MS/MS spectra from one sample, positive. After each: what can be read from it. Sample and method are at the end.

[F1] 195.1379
58.0657  7,
71.9522  19,
72.9373  8,
81.0702  30 <C6H9+>,
93.0700  14 <C7H9+>,
95.0857  17 <C7H11+>,
107.0858  18 <C8H11+ (loss of C4H8O2)>,
113.9639  59,
121.1016  7 <C9H13+ (loss of C3H6O2)>,
130.9893  6,
131.9744  29,
133.1013  10 <C10H13+ (loss of C2H6O2)>,
135.0442  25,
135.1170  100 <C10H15+ (loss of C2H4O2)>,
149.1328  11 <C11H17+ (loss of CH2O2)>,
159.1172  11 <C12H15+ (loss of 2 H2O)>,
177.1277  29 <C12H17O+ (loss of H2O)>,
195.1383  17 <C12H19O2+ (precursor)>
Result: Likely formula C12H18O2 ([M+H]+, ion C12H19O2+). Retention time: 309 s.

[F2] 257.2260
81.0705  11 <C6H9+>,
95.0856  26 <C7H11+>,
105.0703  4 <C8H9+>,
107.0861  5 <C8H11+>,
109.1014  22 <C8H13+>,
121.1017  14 <C9H13+>,
133.1021  4 <C10H13+>,
135.1172  18 <C10H15+>,
140.0690  18,
145.1020  4 <C11H13+>,
147.1167  24 <C11H15+>,
149.1332  12 <C11H17+>,
159.1178  4 <C12H15+ (loss of C7H14)>,
161.1335  15 <C12H17+ (loss of C7H12)>,
163.1489  4 <C12H19+ (loss of C7H10)>,
175.1488  20 <C13H19+ (loss of C6H10)>,
239.1797  10,
257.2275  100 <C19H29+ (precursor)>
Result: The ion is C19H29+. Retention time: 309 s.
Candidates, with the chance of each: 30% Androstane-3,17-diol, CC12CCC3C(CCC4CC(O)CCC43C)C1CCC2O as [M+H-2H2O]+; 11% Androstenol, CC12C=CCC1C1CCC3CC(O)CCC3(C)C1CC2 as [M+H-H2O]+; 9% CC12CCCC=C1CCC1C2CCC2(C)C(O)CCC12 as [M+H-H2O]+; 4% CC12CCCCC1=CCC1C2=CCC2(C)CCCC12 as [M+H]+; 46% none of these

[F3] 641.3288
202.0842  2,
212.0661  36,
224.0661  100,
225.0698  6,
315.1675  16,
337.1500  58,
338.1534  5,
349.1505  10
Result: Not annotated. Retention time: 310 s.

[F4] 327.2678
95.0858  9 <C7H11+>,
105.0700  11 <C8H9+>,
107.0857  10 <C8H11+>,
119.0856  7 <C9H11+>,
121.1015  10 <C9H13+>,
133.1017  9 <C10H13+>,
145.1011  8 <C11H13+>,
147.1169  29 <C11H15+>,
149.1327  19 <C11H17+>,
161.1328  57 <C12H17+>,
163.1479  8 <C12H19+>,
175.1479  9 <C13H19+>,
199.1484  11 <C15H19+>,
201.1638  21 <C15H21+>,
213.1641  8 <C16H21+>,
215.1802  24 <C16H23+>,
309.2574  48 <C23H33+ (loss of H2O)>,
327.2686  100 <C23H35O+ (precursor)>
Result: The ion is C23H35O+. Retention time: 312 s.

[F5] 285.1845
67.0546  7 <C5H7+>,
93.0699  6 <C7H9+>,
95.0857  17 <C7H11+>,
109.1014  51 <C8H13+>,
117.0702  8 <C9H9+>,
121.1011  6 <C9H13+>,
131.0857  100 <C10H11+>,
133.1014  64 <C10H13+>,
143.0857  20 <C11H11+>,
157.1015  22 <C12H13+>,
163.0755  28 <C10H11O2+>,
169.1010  6 <C13H13+>,
183.1172  11 <C14H15+>,
189.0915  14 <C12H13O2+ (loss of C7H12)>,
203.1065  14 <C13H15O2+ (loss of C6H10)>,
215.1068  11 <C14H15O2+ (loss of C5H10)>,
239.1798  30 <C18H23+ (loss of CH2O2)>,
285.1850  74 <C19H25O2+ (precursor)>
Result: The ion is C19H25O2+. Retention time: 313 s.

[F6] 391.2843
81.0702  15 <C6H9+>,
105.0701  20 <C8H9+>,
107.0857  14 <C8H11+>,
109.1014  12 <C8H13+>,
133.1013  21 <C10H13+>,
145.1015  16 <C11H13+>,
147.1170  20 <C11H15+>,
159.1171  53 <C12H15+>,
161.1328  18 <C12H17+>,
173.1327  13 <C13H17+>,
199.1483  16 <C15H19+>,
213.1641  13 <C16H21+>,
309.2577  13 <C23H33+ (loss of CH6O4)>,
327.2683  16 <C23H35O+ (loss of CH2O2 + H2O)>,
337.2529  22 <C24H33O+ (loss of 3 H2O)>,
355.2638  100 <C24H35O2+ (loss of 2 H2O)>,
356.2675  13,
373.2743  70 <C24H37O3+ (loss of H2O)>
Result: Likely formula C24H38O4 ([M+H]+, ion C24H39O4+). Retention time: 314 s.
Candidates for C24H38O4 [M+H]+, with the chance of each: 9% CC(CCC(=O)O)C1CCC2C3CC(=O)C4CC(O)CCC4(C)C3CCC12C; 5% 3beta,7beta-Dihydroxychol-5-en-24-oic Acid, CC(CCC(=O)O)C1CCC2C3C(O)C=C4CC(O)CCC4(C)C3CCC12C; 86% none of these

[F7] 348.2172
91.0547  10 <C7H7+>,
95.0858  6 <C7H11+>,
98.0528  6,
109.1017  26 <C8H13+>,
165.0912  8 <C10H13O2+>,
203.1067  55 <C13H15O2+>,
211.1516  6,
239.1788  8 <C18H23+>,
285.1851  100 <C19H25O2+ (loss of CH5NO2)>,
286.1906  7,
322.0843  8,
348.2205  8 <C20H30NO4+ (precursor)>
Result: The ion is C20H30NO4+. Retention time: 314 s.

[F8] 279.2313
55.0548  6 <C4H7+>,
67.0546  67 <C5H7+>,
69.0703  7 <C5H9+>,
80.9483  8,
81.0701  87 <C6H9+>,
92.9042  6,
95.0857  100 <C7H11+>,
107.0860  11 <C8H11+>,
109.1012  27 <C8H13+>,
123.1172  15 <C9H15+>,
149.0232  7,
149.1328  8 <C11H17+>,
173.1322  10,
215.1203  10,
227.1291  12,
232.0437  7,
279.2332  31 <C18H31O2+ (precursor)>
Result: The ion is C18H31O2+. Retention time: 315 s.

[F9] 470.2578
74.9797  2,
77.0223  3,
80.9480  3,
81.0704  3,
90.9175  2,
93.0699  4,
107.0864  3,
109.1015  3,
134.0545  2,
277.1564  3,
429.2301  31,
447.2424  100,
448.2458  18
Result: No confident match or formula. Retention time: 316 s.

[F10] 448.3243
75.0266  100 <C3H7S+>,
81.0701  10 <C6H9+>,
92.0529  28 <C3H10NS+>,
133.1013  6 <C10H13+>,
135.1170  7 <C10H15+>,
147.1170  7 <C11H15+>,
149.1326  5 <C11H17+>,
159.1171  5 <C12H15+>,
161.1327  13 <C12H17+>,
174.0948  9 <C8H16NOS+>,
175.1482  9 <C13H19+>,
201.1637  8 <C15H21+>,
215.1803  7 <C16H23+>,
321.2578  12 <C24H33+>,
339.2684  13 <C24H35O+>,
430.3141  44 <C27H44NOS+ (loss of H2O)>,
431.3170  8,
448.3248  17 <C27H46NO2S+ (precursor)>
Result: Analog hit: Met-HDCA | CSCCC(NC(=O)CCC(C)C1CCC2C3CC(O)C4CC(O)CCC4(C)C3CCC12C)C(=O)O | [M+H-H2O]+ | delta -58.0055 | -C2H2O2. That gives C27H46NO2S+. The formula is firmer than the structure. Retention time: 318 s.

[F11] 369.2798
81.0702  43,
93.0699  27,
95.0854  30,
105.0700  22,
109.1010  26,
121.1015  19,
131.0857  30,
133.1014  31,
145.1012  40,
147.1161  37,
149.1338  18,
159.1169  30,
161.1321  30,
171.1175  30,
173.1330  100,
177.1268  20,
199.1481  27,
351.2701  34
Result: No annotation. Retention time: 319 s.

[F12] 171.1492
55.0548  10 <C4H7+>,
72.0448  59 <C3H6NO+ (loss of C6H13N)>,
72.9376  14,
83.0858  16 <C6H11+ (loss of C3H8N2O)>,
88.9527  31,
89.0711  90 <C3H9N2O+ (loss of C6H10)>,
89.9402  13,
100.1127  3,
106.9634  4,
107.9504  6,
125.9613  10,
128.9512  3,
130.9662  24,
143.0856  3,
147.9692  4,
148.9773  61,
164.1543  3,
171.1495  100 <C9H19N2O+ (precursor)>
Result: The ion is C9H19N2O+. Retention time: 320 s.
Candidates for C9H18N2O [M+H]+, with the chance of each: 38% 3-Cyclohexyl-1,1-dimethylurea, CN(C)C(=O)NC1CCCCC1; 62% none of these

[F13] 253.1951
81.0703  2 <C6H9+>,
95.0857  8 <C7H11+>,
117.0700  2 <C9H9+>,
129.0701  2 <C10H9+>,
131.0851  2 <C10H11+>,
133.1007  2 <C10H13+>,
141.0700  8 <C11H9+>,
143.0860  2 <C11H11+>,
155.0857  18 <C12H11+ (loss of C7H14)>,
159.1172  17 <C12H15+ (loss of C7H10)>,
169.1011  8 <C13H13+ (loss of C6H12)>,
173.1327  7 <C13H17+ (loss of C6H8)>,
183.1172  10 <C14H15+ (loss of C5H10)>,
197.1332  14 <C15H17+ (loss of C4H8)>,
210.1389  2,
211.1484  21 <C16H19+ (loss of C3H6)>,
227.1658  2,
253.1953  100 <C19H25+ (precursor)>
Result: The ion is C19H25+. Retention time: 323 s.

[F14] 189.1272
76.0724  5,
95.0856  10 <C7H11+ (loss of C6H6O)>,
97.1105  5,
102.9125  5,
105.0701  9 <C8H9+ (loss of C5H8O)>,
119.0858  9 <C9H11+ (loss of C4H6O)>,
133.1013  21 <C10H13+ (loss of C3H4O)>,
147.1171  11 <C11H15+ (loss of C2H2O)>,
149.0237  10,
174.1035  6 <C12H14O+•>,
189.1272  100 <C13H17O+ (precursor)>
Result: The ion is C13H17O+. Retention time: 324 s.

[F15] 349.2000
74.9660  4,
83.0858  5 <C6H11+>,
91.9099  5,
91.9148  5,
119.0316  4,
119.0859  5 <C9H11+>,
171.1172  26 <C13H15+>,
239.1804  7 <C18H23+>,
248.9858  6,
257.1905  100 <C18H25O+ (loss of C2H4O4)>,
258.1933  7,
285.1845  21 <C19H25O2+ (loss of CH2O2 + H2O)>,
303.1956  7 <C19H27O3+ (loss of CH2O2)>,
331.1909  20 <C20H27O4+ (loss of H2O)>,
349.2012  11 <C20H29O5+ (precursor)>
Result: Likely formula C20H28O5 ([M+H]+, ion C20H29O5+). Retention time: 325 s.
Candidates for C20H28O5 [M+H]+, with the chance of each: 27% Gibberellin A14, C=C1CC23CC1CCC2C1(C)CCC(O)C(C)(C(=O)O)C1C3C(=O)O; 73% none of these

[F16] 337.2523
93.0698  5 <C7H9+>,
107.0856  7 <C8H11+>,
119.0859  5 <C9H11+>,
143.0854  6 <C11H11+>,
145.1015  8 <C11H13+>,
159.1169  6 <C12H15+>,
171.1172  6 <C13H15+>,
185.1321  5 <C14H17+>,
199.1478  5 <C15H19+>,
209.1323  25 <C16H17+>,
223.1489  7 <C17H19+>,
225.1645  5 <C17H21+>,
227.1440  16 <C16H19O+>,
237.1633  5 <C18H21+>,
255.1742  12 <C18H23O+ (loss of C6H10)>,
309.2573  23 <C23H33+ (loss of CO)>,
319.2430  37 <C24H31+ (loss of H2O)>,
337.2534  100 <C24H33O+ (precursor)>
Result: The ion is C24H33O+. Retention time: 327 s.

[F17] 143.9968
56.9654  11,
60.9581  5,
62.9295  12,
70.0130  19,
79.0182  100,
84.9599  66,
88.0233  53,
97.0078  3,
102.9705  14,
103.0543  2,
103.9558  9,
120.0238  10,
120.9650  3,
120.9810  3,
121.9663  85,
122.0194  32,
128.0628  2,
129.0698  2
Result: Unassigned. Retention time: 329 s.

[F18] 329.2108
81.0702  11 <C6H9+>,
90.9769  27,
101.9102  8,
107.0860  10 <C8H11+>,
135.0805  8 <C9H11O+>,
137.0969  10 <C9H13O+>,
165.0912  89 <C10H13O2+>,
175.1110  9 <C12H15O+>,
177.1277  12 <C12H17O+>,
199.1118  8 <C14H15O+>,
203.1068  100 <C13H15O2+>,
208.0465  8,
217.1222  7 <C14H17O2+>,
220.9355  9,
226.8963  10,
309.8760  7,
311.1991  14,
329.2115  61 <C21H29O3+ (precursor)>
Result: The ion is C21H29O3+. Retention time: 331 s.
Candidates for C21H30O4 [M+H-H2O]+, with the chance of each: 24% 7'-carboxy-alpha-tocotrienol, CC(=CCCC1(C)CCc2c(C)c(O)c(C)c(C)c2O1)CCC(=O)O; 7% CCOC(=O)C(C)=CCCC1(C)CCc2c(C)c(O)c(C)c(C)c2O1; 69% none of these

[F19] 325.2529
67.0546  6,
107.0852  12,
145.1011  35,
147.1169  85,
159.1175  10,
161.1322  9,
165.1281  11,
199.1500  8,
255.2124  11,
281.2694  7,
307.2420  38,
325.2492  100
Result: No annotation. Retention time: 331 s.

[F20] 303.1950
69.0699  4 <C5H9+>,
88.0759  5,
95.0858  7 <C7H11+>,
104.9905  4,
109.1014  6 <C8H13+>,
121.1012  28 <C9H13+>,
137.0602  10 <C8H9O2+>,
137.0961  21 <C9H13O+>,
149.0963  5 <C10H13O+>,
156.9120  5,
161.0960  5 <C11H13O+>,
177.0912  22 <C11H13O2+>,
180.1026  11,
189.0914  9 <C12H13O2+>,
231.9917  5,
257.1902  29 <C18H25O+ (loss of CH2O2)>,
289.8781  5,
303.1956  100 <C19H27O3+ (precursor)>
Result: The ion is C19H27O3+. Retention time: 333 s.

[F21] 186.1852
71.0860  16 <C5H11+>,
82.9029  2,
84.9598  10,
88.0219  20,
91.9117  4,
116.1072  49 <C6H14NO+ (loss of C5H10)>,
135.0082  3,
186.1855  100 <C11H24NO+ (precursor)>
Result: Likely formula C11H23NO ([M+H]+, ion C11H24NO+). Retention time: 335 s.
Candidates for C11H23NO [M+H]+, with the chance of each: 12% CCC(C)CNC(=O)C(C)C(C)C (in silico); 8% N-[(2S)-2-methylbutyl]hexanamide, CCCCCC(=O)NCC(C)CC; 8% 3-methyl-N-(2-methylbutyl)pentanamide, CCC(C)CNC(=O)CC(C)CC; 7% N-pentylhexanamide, CCCCCNC(=O)CCCCC; 65% none of these

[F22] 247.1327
99.0442  48 <C5H7O2+>,
119.0856  19 <C9H11+>,
121.0650  8 <C8H9O+>,
124.0870  41,
133.0650  20 <C9H9O+>,
145.0649  26 <C10H9O+>,
149.0601  17 <C9H9O2+ (loss of C6H10O)>,
159.0812  8 <C11H11O+ (loss of C4H8O2)>,
159.1176  42 <C12H15+ (loss of C3H4O3)>,
169.1014  15 <C13H13+ (loss of C2H6O3)>,
183.1176  16 <C14H15+ (loss of CH2O2 + H2O)>,
185.0966  38 <C13H13O+ (loss of C2H6O2)>,
187.1120  79 <C13H15O+ (loss of C2H4O2)>,
201.1275  64 <C14H17O+ (loss of CH2O2)>,
211.1111  14 <C15H15O+ (loss of 2 H2O)>,
229.1226  100 <C15H17O2+ (loss of H2O)>,
230.1257  8,
247.1325  63 <C15H19O3+ (precursor)>
Result: The ion is C15H19O3+. Retention time: 337 s.

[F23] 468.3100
60.0813  3,
81.0702  2,
86.0968  19 <C5H12N+>,
104.1071  88 <C5H14NO+>,
124.9999  8 <C2H6O4P+>,
161.1338  2,
184.0736  100 <C5H15NO4P+>,
355.2660  14,
356.2664  2,
450.2988  4 <C22H45NO6P+ (loss of H2O)>,
468.3094  13 <C22H47NO7P+ (precursor)>
Result: Fragments are those of a lysophosphatidylcholine. Mass fits LPC 14:0, C22H46NO7P, as [M+H]+. Retention time: 337 s.

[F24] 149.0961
79.0545  5 <C6H7+ (loss of C4H6O)>,
81.0701  5 <C6H9+ (loss of C4H4O)>,
93.0701  21 <C7H9+ (loss of C3H4O)>,
105.0699  6 <C8H9+ (loss of C2H4O)>,
107.0855  7 <C8H11+ (loss of C2H2O)>,
110.1021  4,
121.0289  8,
121.1013  17 <C9H13+ (loss of CO)>,
149.0964  100 <C10H13O+ (precursor)>
Result: The ion is C10H13O+. Retention time: 338 s.
Candidates for C10H12O [M+H]+, with the chance of each: 9% Mesitaldehyde, Cc1cc(C)c(C=O)c(C)c1; 3% Cuminaldehyde, CC(C)c1ccc(C=O)cc1; 3% 2,4,5-trimethylbenzaldehyde, Cc1cc(C)c(C=O)cc1C; 85% none of these

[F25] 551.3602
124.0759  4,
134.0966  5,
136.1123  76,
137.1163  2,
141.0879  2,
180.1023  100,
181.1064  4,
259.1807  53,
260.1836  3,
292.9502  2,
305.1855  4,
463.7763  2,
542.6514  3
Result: Unassigned. Retention time: 341 s.

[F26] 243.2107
81.0700  15 <C6H9+>,
93.0699  5 <C7H9+>,
95.0858  14 <C7H11+>,
105.0699  6 <C8H9+>,
107.0856  8 <C8H11+>,
109.1017  9 <C8H13+>,
121.1013  9 <C9H13+>,
133.1015  10 <C10H13+>,
135.1171  11 <C10H15+>,
145.1013  5 <C11H13+ (loss of C7H14)>,
147.1170  15 <C11H15+ (loss of C7H12)>,
149.1326  10 <C11H17+ (loss of C7H10)>,
159.1167  5 <C12H15+ (loss of C6H12)>,
161.1333  8 <C12H17+ (loss of C6H10)>,
173.1327  6 <C13H17+ (loss of C5H10)>,
187.1485  10 <C14H19+ (loss of C4H8)>,
201.1644  7 <C15H21+ (loss of C3H6)>,
243.2110  100 <C18H27+ (precursor)>
Result: The ion is C18H27+. Retention time: 343 s.

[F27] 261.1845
81.0699  20 <C6H9+>,
91.0545  7 <C7H7+>,
93.0700  9 <C7H9+>,
95.0858  19 <C7H11+>,
105.0701  11 <C8H9+>,
107.0856  8 <C8H11+>,
119.0856  29 <C9H11+>,
133.1013  32 <C10H13+>,
145.1010  11 <C11H13+>,
147.0804  10 <C10H11O+>,
147.1171  32 <C11H15+>,
159.1166  7 <C12H15+>,
161.1330  9 <C12H17+>,
183.1168  9 <C14H15+ (loss of C3H10O2)>,
201.1642  31 <C15H21+ (loss of C2H4O2)>,
225.1641  18 <C17H21+ (loss of 2 H2O)>,
243.1743  17 <C17H23O+ (loss of H2O)>,
261.1853  100 <C17H25O2+ (precursor)>
Result: The ion is C17H25O2+. Retention time: 343 s.

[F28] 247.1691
81.0701  18 <C6H9+>,
95.0857  13 <C7H11+>,
105.0699  21 <C8H9+>,
107.0856  13 <C8H11+>,
119.0857  41 <C9H11+>,
124.0870  13,
131.0856  13 <C10H11+>,
133.1014  35 <C10H13+>,
145.1012  18 <C11H13+>,
147.1172  18 <C11H15+>,
159.1171  14 <C12H15+ (loss of C4H8O2)>,
169.1011  12 <C13H13+ (loss of C3H10O2)>,
185.1327  12 <C14H17+ (loss of C2H6O2)>,
187.1129  12 <C13H15O+ (loss of C3H8O)>,
187.1483  56 <C14H19+ (loss of C2H4O2)>,
211.1481  24 <C16H19+ (loss of 2 H2O)>,
229.1590  31 <C16H21O+ (loss of H2O)>,
247.1694  100 <C16H23O2+ (precursor)>
Result: The ion is C16H23O2+. Retention time: 344 s.

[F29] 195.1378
71.9523  5,
72.9374  6,
79.0545  8 <C6H7+>,
81.0701  54 <C6H9+>,
93.0700  29 <C7H9+>,
95.0856  17 <C7H11+>,
107.0856  18 <C8H11+ (loss of C4H8O2)>,
113.9638  38,
121.1013  8 <C9H13+ (loss of C3H6O2)>,
131.9744  16,
133.1012  11 <C10H13+ (loss of C2H6O2)>,
135.0442  12,
135.1169  100 <C10H15+ (loss of C2H4O2)>,
136.1203  6,
149.1327  13 <C11H17+ (loss of CH2O2)>,
159.1171  15 <C12H15+ (loss of 2 H2O)>,
177.1276  28 <C12H17O+ (loss of H2O)>,
195.1384  16 <C12H19O2+ (precursor)>
Result: Likely formula C12H18O2 ([M+H]+, ion C12H19O2+). Retention time: 344 s.

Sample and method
Sample origin: Rattus norvegicus
MS platform: Q Exactive
Preparation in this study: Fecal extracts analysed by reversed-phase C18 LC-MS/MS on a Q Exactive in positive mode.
Material: feces
Treatment: control diet
Setting: chronic disruption of rhythms
Data set: ONR Primary - Rat - fecal
Tags: ONR, Stool, metabolomics, sleep, GNPS
MassIVE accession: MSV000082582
